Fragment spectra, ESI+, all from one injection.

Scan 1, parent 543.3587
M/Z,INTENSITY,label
281.1303,0.03,
375.1723,0.14,C21H28O4P+
431.2350,1.00,C25H36O4P+
469.2866,0.02,
487.2975,0.57,C29H44O4P+
543.3599,0.09,C33H52O4P+ precursor
Call: C33H52O4P+; most likely C33H51O4P as [M+H]+. No structure assigned. Confidence 0.91. tR 2266 s.

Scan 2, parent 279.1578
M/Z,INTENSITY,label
95.0858,0.03,C7H11+
109.1012,0.04,C8H13+
111.1162,0.02,
121.1014,0.04,C9H13+
123.1169,0.04,C9H15+
135.1171,0.02,C10H15+
137.0961,0.03,C9H13O+
137.1316,0.02,C10H17+
149.0234,1.00,C8H5O3+
149.1326,0.02,
261.2216,0.03,
261.2571,0.04,
Call: Level 3: C16H22O4 | [M+H]+ | Dibutyl phthalate or isomer | CCCCOC(=O)c1ccccc1C(=O)OCCCC. tR 2276 s.

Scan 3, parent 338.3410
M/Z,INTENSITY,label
95.0857,0.12,C7H11+
97.1014,0.19,C7H13+
100.0759,0.08,C5H10NO+
109.1014,0.11,C8H13+
111.0807,0.06,C7H11O+
111.1170,0.15,C8H15+
114.0915,0.14,C6H12NO+
121.1013,0.08,C9H13+
123.1170,0.08,C9H15+
125.0962,0.06,C8H13O+
128.1071,0.12,C7H14NO+
135.1170,0.13,C10H15+
139.1119,0.06,C9H15O+
142.1227,0.09,C8H16NO+
149.1326,0.11,C11H17+
156.1385,0.07,C9H18NO+
163.1483,0.08,C12H19+
170.1542,0.06,C10H20NO+
177.1638,0.06,C13H21+
303.3049,0.33,C22H39+
321.3156,0.35,C22H41O+
338.3419,1.00,C22H44NO+ precursor
Call: C22H44NO+; most likely C22H43NO as [M+H]+. No structure assigned. Confidence 0.97. tR 2301 s.

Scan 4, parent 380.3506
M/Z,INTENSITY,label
111.0442,0.89,C6H7O2+
270.3158,1.00,C18H40N+
352.3579,0.03,
380.3536,0.27,C24H46NO2+ precursor
Call: C24H46NO2+; most likely C24H45NO2 as [M+H]+. No structure assigned. Confidence 0.92. tR 2373 s.
Chance of each structure for C24H45NO2 [M+H]+: 23% CCCCCCCCCCCCCCCCCCNCc1ccc(CO)o1 (in silico) | 77% none of these

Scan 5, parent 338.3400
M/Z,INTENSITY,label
95.0858,0.04,C7H11+
97.1014,0.08,C7H13+
100.0759,0.02,C5H10NO+
109.1015,0.04,C8H13+
111.0808,0.03,C7H11O+
111.1171,0.06,C8H15+
114.0916,0.06,C6H12NO+
121.1014,0.03,C9H13+
123.1171,0.03,C9H15+
125.1327,0.03,C9H17+
128.1072,0.05,C7H14NO+
135.1171,0.05,C10H15+
142.1229,0.03,C8H16NO+
149.1327,0.05,C11H17+
156.1385,0.03,C9H18NO+
163.1484,0.03,C12H19+
170.1542,0.03,C10H20NO+
177.1640,0.03,C13H21+
184.1696,0.02,C11H22NO+
303.3051,0.18,C22H39+
321.3158,0.21,C22H41O+
338.3423,1.00,C22H44NO+ precursor
Call: C22H44NO+; most likely C22H43NO as [M+H]+. No structure assigned. Class: Fatty Acyls. Confidence 0.98. tR 2430 s.

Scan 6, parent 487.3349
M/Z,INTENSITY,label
319.1463,0.11,C18H24O3P+
375.2086,1.00,C22H32O3P+
431.2714,0.60,C26H40O3P+
487.3336,0.29,C30H48O3P+ precursor
Call: C30H48O3P+; most likely C30H47O3P as [M+H]+. No structure assigned. Confidence 0.97. tR 2454 s.

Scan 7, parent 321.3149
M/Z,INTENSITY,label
95.0857,0.14,C7H11+
97.1013,0.15,C7H13+
107.0855,0.02,C8H11+
109.1013,0.13,C8H13+
111.0808,0.02,C7H11O+
111.1170,0.11,C8H15+
121.1013,0.07,C9H13+
123.1169,0.10,C9H15+
125.1326,0.04,C9H17+
135.1169,0.08,C10H15+
137.1324,0.05,C10H17+
149.1325,0.07,C11H17+
151.1480,0.03,C11H19+
163.1482,0.04,C12H19+
165.1637,0.02,C12H21+
177.1639,0.04,C13H21+
191.1793,0.03,C14H23+
205.1949,0.02,C15H25+
233.2266,0.02,C17H29+
247.2425,0.02,C18H31+
303.3047,0.30,C22H39+
321.3152,1.00,C22H41O+ precursor
Call: Composition C22H41O+; not identified further. Confidence 1.00. tR 2511 s.

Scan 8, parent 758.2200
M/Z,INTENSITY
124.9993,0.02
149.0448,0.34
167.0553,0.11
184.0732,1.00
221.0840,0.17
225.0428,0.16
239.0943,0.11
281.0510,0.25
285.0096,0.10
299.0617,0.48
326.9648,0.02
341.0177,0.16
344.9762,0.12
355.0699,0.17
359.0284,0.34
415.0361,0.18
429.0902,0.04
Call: Unknown. tR 2540 s.

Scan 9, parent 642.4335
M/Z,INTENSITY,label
91.0543,1.00,C7H7+
95.0489,0.04,
95.0854,0.03,
97.0285,0.03,
105.0336,0.15,C7H5O+
105.0697,0.02,
109.1008,0.03,
111.0442,0.15,C6H7O2+
117.0709,0.02,
127.0388,0.03,
129.0546,0.25,C6H9O3+
173.0964,0.03,
251.0902,0.04,
255.2323,0.04,C16H31O2+
267.2675,0.04,
314.3434,0.03,
328.3575,0.05,C21H46NO+
340.3231,0.06,C21H42NO2+
413.3268,0.08,C24H45O5+
417.9443,0.02,
Call: C38H60NO7+; most likely C38H56O7 as [M+NH4]+. No structure assigned. Confidence 0.94. tR 2603 s.
Chance of each structure for C38H56O7 [M+NH4]+: 7% CCCCCCCCCCCCCCCCCC(=O)OCC(O)C1OC(c2ccccc2)OC2COC(c3ccccc3)OC21 | 4% CC(C)CCCCCCCCCCCCCCC(=O)OCC(O)C1OC(c2ccccc2)OC2COC(c3ccccc3)OC21 | 89% none of these

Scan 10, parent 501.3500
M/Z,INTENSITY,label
123.1169,0.06,C9H15+
333.1615,0.05,C19H26O3P+
370.4040,0.02,
389.2242,1.00,C23H34O3P+
445.2867,0.77,C27H42O3P+
501.3485,0.18,C31H50O3P+ precursor
Call: C31H50O3P+; most likely C31H49O3P as [M+H]+. No structure assigned. Confidence 0.97. tR 2635 s.

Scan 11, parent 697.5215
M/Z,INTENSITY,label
146.9818,0.16,C2H5NaO4P+
474.4673,0.03,
492.4775,0.03,
514.4595,1.00,
638.4519,0.46,C34H66NNaO6P+
697.5256,0.03,C37H75N2NaO6P+ precursor
Call: Lipid SM 32:1;O2 (C37H75N2O6P, [M+Na]+); chains and positions are not fixed. Confidence 0.97. tR 2666 s.

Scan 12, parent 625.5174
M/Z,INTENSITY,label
91.0544,0.42,C7H7+
93.0701,0.29,C7H9+
95.0858,0.65,C7H11+
97.1014,0.18,C7H13+
105.0700,0.25,C8H9+
107.0857,0.19,C8H11+
109.1014,0.42,C8H13+
117.0700,0.23,C9H9+
119.0858,0.34,C9H11+
121.1013,0.24,C9H13+
123.1171,0.17,C9H15+
131.0857,0.38,C10H11+
133.1014,0.22,C10H13+
135.1169,0.18,C10H15+
145.1014,0.18,C11H13+
147.1171,0.14,C11H15+
159.1172,0.14,C12H15+
161.1327,0.11,C12H17+
201.1641,0.12,C15H21+
239.2376,0.11,C16H31O+
339.2900,0.45,C21H39O3+
625.5201,1.00,C41H69O4+ precursor
Call: C41H69O4+; most likely C41H70O5 as [M+H-H2O]+. No structure assigned. Class: Glycerolipids. Confidence 0.98. tR 2727 s.

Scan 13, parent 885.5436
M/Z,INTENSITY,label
95.0858,0.09,C7H11+
184.0755,0.09,
185.1306,0.07,
195.0044,0.11,C5H8O6P+
269.2247,0.13,C20H29+
283.0202,0.20,C8H12O9P+
287.2373,0.12,C20H31O+
305.2444,0.09,
309.2813,0.06,C20H37O2+
313.2530,0.27,C22H33O+
313.2727,0.28,C19H37O3+
335.0742,0.06,
339.2894,0.25,C21H39O3+
343.2629,0.16,C23H35O2+
369.2795,0.51,
387.2915,0.11,C25H39O3+
617.4546,0.26,C34H66O7P+
625.5191,1.00,
731.5402,0.15,
741.4383,0.11,
877.3494,0.06,
885.5517,0.07,C47H82O13P+ precursor
Call: C47H82O13P+; most likely C47H81O13P as [M+H]+. No structure assigned. Confidence 0.94. tR 2742 s.

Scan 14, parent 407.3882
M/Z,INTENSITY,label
95.0857,0.65,C7H11+
97.1014,0.31,C7H13+
107.0856,0.14,C8H11+
109.0649,0.19,C7H9O+
109.1014,0.96,C8H13+
111.0805,0.19,C7H11O+
111.1171,0.25,C8H15+
113.0599,1.00,C6H9O2+
121.1014,0.21,C9H13+
123.0805,0.39,C8H11O+
123.1170,0.90,C9H15+
127.0756,0.31,C7H11O2+
137.0961,0.46,C9H13O+
137.1326,0.70,C10H17+
141.0913,0.19,C8H13O2+
151.1118,0.25,C10H15O+
151.1483,0.50,C11H19+
155.1069,0.24,C9H15O2+
165.1275,0.16,C11H17O+
165.1639,0.25,C12H21+
179.1431,0.18,C12H19O+
179.1795,0.15,C13H23+
Call: Composition C27H51O2+; not identified further. Confidence 0.94. tR 2757 s.

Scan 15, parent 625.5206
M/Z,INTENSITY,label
91.0544,0.27,C7H7+
93.0700,0.24,C7H9+
95.0857,0.50,C7H11+
97.1014,0.21,C7H13+
105.0700,0.24,C8H9+
107.0857,0.17,C8H11+
109.1013,0.29,C8H13+
111.1170,0.10,C8H15+
117.0700,0.11,C9H9+
119.0856,0.35,C9H11+
121.1013,0.36,C9H13+
123.1170,0.12,C9H15+
131.0856,0.12,C10H11+
133.1013,0.23,C10H13+
135.1169,0.25,C10H15+
147.1170,0.10,C11H15+
149.1326,0.13,C11H17+
203.1793,0.25,C15H23+
247.2416,0.09,C18H31+
265.2526,0.20,C18H33O+
339.2896,1.00,C21H39O3+
625.5196,0.43,C41H69O4+ precursor
Call: C41H69O4+; most likely C41H70O5 as [M+H-H2O]+. No structure assigned. Confidence 0.98. tR 2792 s.

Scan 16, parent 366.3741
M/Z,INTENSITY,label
95.0858,0.13,C7H11+
97.1014,0.20,C7H13+
100.0759,0.07,C5H10NO+
109.1014,0.13,C8H13+
111.1171,0.16,C8H15+
114.0916,0.13,C6H12NO+
121.1014,0.10,C9H13+
123.1170,0.09,C9H15+
125.0963,0.06,C8H13O+
125.1327,0.07,C9H17+
128.1072,0.11,C7H14NO+
135.1170,0.14,C10H15+
139.1119,0.06,C9H15O+
142.1228,0.09,C8H16NO+
149.1327,0.12,C11H17+
156.1385,0.07,C9H18NO+
163.1483,0.09,C12H19+
170.1541,0.07,C10H20NO+
184.1697,0.06,C11H22NO+
331.3365,0.35,C24H43+
349.3470,0.38,C24H45O+
366.3739,1.00,C24H48NO+ precursor
Call: C24H48NO+; most likely C24H47NO as [M+H]+. No structure assigned. Confidence 0.98. tR 2794 s.

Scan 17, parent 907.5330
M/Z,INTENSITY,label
203.0525,0.03,
265.0086,0.05,C6H11NaO8P+
283.0193,1.00,C6H13NaO9P+
339.2900,0.09,
441.2377,0.02,
625.5198,0.10,
647.5016,0.15,
665.5126,0.02,
Call: C47H81NaO13P+; most likely C47H81O13P as [M+Na]+. No structure assigned. Confidence 0.98. tR 2803 s.

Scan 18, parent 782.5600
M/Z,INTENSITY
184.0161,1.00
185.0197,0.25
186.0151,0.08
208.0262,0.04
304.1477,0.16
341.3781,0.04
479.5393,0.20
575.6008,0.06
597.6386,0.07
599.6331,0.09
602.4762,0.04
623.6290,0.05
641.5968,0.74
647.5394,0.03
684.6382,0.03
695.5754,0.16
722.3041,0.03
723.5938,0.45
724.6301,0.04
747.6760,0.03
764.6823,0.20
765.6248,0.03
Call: Unknown. tR 2949 s.

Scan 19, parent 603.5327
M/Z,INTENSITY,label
93.0700,0.08,C7H9+
95.0857,0.51,C7H11+
97.1013,0.29,C7H13+
107.0857,0.11,C8H11+
109.1013,0.35,C8H13+
111.0808,0.03,C7H11O+
111.1170,0.16,C8H15+
113.0962,0.04,C7H13O+
121.1013,0.28,C9H13+
123.1170,0.13,C9H15+
125.1329,0.03,C9H17+
135.1169,0.31,C10H15+
137.1325,0.06,C10H17+
149.1325,0.16,C11H17+
151.1481,0.06,C11H19+
153.1272,0.03,C10H17O+
163.1481,0.08,C12H19+
165.1638,0.06,C12H21+
177.1638,0.03,C13H21+
247.2420,0.15,C18H31+
265.2527,0.40,C18H33O+
603.5349,1.00,C39H71O4+ precursor
Call: C39H71O4+; most likely C39H72O5 as [M+H-H2O]+. No structure assigned. Confidence 0.96. tR 2971 s.

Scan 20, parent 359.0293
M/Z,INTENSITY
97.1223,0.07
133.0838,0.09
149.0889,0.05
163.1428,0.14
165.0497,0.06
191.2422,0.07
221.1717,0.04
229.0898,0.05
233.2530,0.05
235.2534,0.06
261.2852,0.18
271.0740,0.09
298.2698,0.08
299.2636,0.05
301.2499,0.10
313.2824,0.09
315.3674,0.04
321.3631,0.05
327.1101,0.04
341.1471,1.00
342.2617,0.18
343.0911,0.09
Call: Not annotated. tR 2980 s.

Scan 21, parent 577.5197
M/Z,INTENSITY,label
93.0700,0.05,C7H9+
95.0857,0.43,C7H11+
97.1014,0.22,C7H13+
107.0857,0.05,C8H11+
109.1013,0.30,C8H13+
111.1170,0.12,C8H15+
121.1013,0.21,C9H13+
123.1170,0.19,C9H15+
135.1169,0.19,C10H15+
137.1325,0.11,C10H17+
139.1117,0.04,C9H15O+
149.1326,0.08,C11H17+
151.1480,0.04,C11H19+
163.1483,0.03,C12H19+
219.2109,0.08,C16H27+
237.2215,0.11,C16H29O+
239.2374,0.05,C16H31O+
247.2425,0.04,C18H31+
265.2531,0.07,C18H33O+
267.2679,0.05,C18H35O+
465.2560,0.03,
577.5196,1.00,C37H69O4+ precursor
Call: Composition C37H69O4+; not identified further. Confidence 1.00. tR 2985 s.

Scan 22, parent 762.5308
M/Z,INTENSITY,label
95.0857,0.04,C7H11+
109.1014,0.02,
121.1012,0.03,
135.1170,0.03,
184.0734,1.00,C5H15NO4P+
185.0771,0.07,
186.0777,0.02,
577.5196,0.22,C37H69O4+
621.4875,0.15,C34H70O7P+
Call: C40H77NO10P+; most likely C40H76NO10P as [M+H]+. No structure assigned. Confidence 0.98. tR 2991 s.

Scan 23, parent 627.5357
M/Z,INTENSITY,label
91.0544,0.22,C7H7+
93.0701,0.14,C7H9+
95.0858,0.38,C7H11+
97.1014,0.14,C7H13+
105.0701,0.18,C8H9+
107.0857,0.10,C8H11+
109.1014,0.24,C8H13+
111.1170,0.06,C8H15+
117.0701,0.08,C9H9+
119.0857,0.26,C9H11+
121.1014,0.12,C9H13+
123.1170,0.13,C9H15+
131.0857,0.10,C10H11+
133.1013,0.19,C10H13+
137.1325,0.07,C10H17+
147.1169,0.09,C11H15+
203.1795,0.20,C15H23+
267.2686,0.07,C18H35O+
269.2272,0.06,C20H29+
341.3053,1.00,C21H41O3+
395.3159,0.11,C24H43O4+
627.5341,0.41,C41H71O4+ precursor
Call: C41H71O4+; most likely C41H72O5 as [M+H-H2O]+. No structure assigned. Confidence 0.95. tR 3003 s.

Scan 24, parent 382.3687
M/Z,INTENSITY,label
305.3240,0.03,
310.3130,0.04,
323.3724,0.12,
324.3394,1.00,
324.9644,0.05,
350.3437,0.06,C23H44NO+
364.3962,0.02,
Call: Composition C24H48NO2+; not identified further. Confidence 0.92. tR 3006 s.

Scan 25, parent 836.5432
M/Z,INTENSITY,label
91.0545,0.07,C7H7+
93.0701,0.04,C7H9+
95.0857,0.12,C7H11+
97.1012,0.05,C7H13+
109.1013,0.06,C8H13+
117.0697,0.05,C9H9+
119.0856,0.07,C9H11+
121.1014,0.04,C9H13+
131.0856,0.09,C10H11+
133.1010,0.04,C10H13+
145.1013,0.05,C11H13+
155.0101,0.04,
184.0733,1.00,
185.0769,0.05,
186.0784,0.04,
207.9983,0.14,
341.3048,0.27,C21H41O3+
354.3000,0.05,C21H40NO3+
385.2735,0.04,
398.2663,0.06,C18H41NO6P+
651.5339,0.79,
738.5662,0.05,C46H76NO6+
Call: PS 40:6, C46H78NO10P, [M+H]+; phosphatidylserine by its class-specific fragments. tR 3056 s.

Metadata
Species: Homo sapiens
Instrument: LTQ Orbitrap Velos
Preparation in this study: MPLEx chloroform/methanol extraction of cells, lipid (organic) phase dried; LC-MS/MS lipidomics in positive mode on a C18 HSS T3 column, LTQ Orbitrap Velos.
Time: 24 h
Method: lipidomics LC-MS/MS, HSST3 column, positive mode
Treatment: icMERS-CoV infection
Material: primary lung fibroblasts
Title: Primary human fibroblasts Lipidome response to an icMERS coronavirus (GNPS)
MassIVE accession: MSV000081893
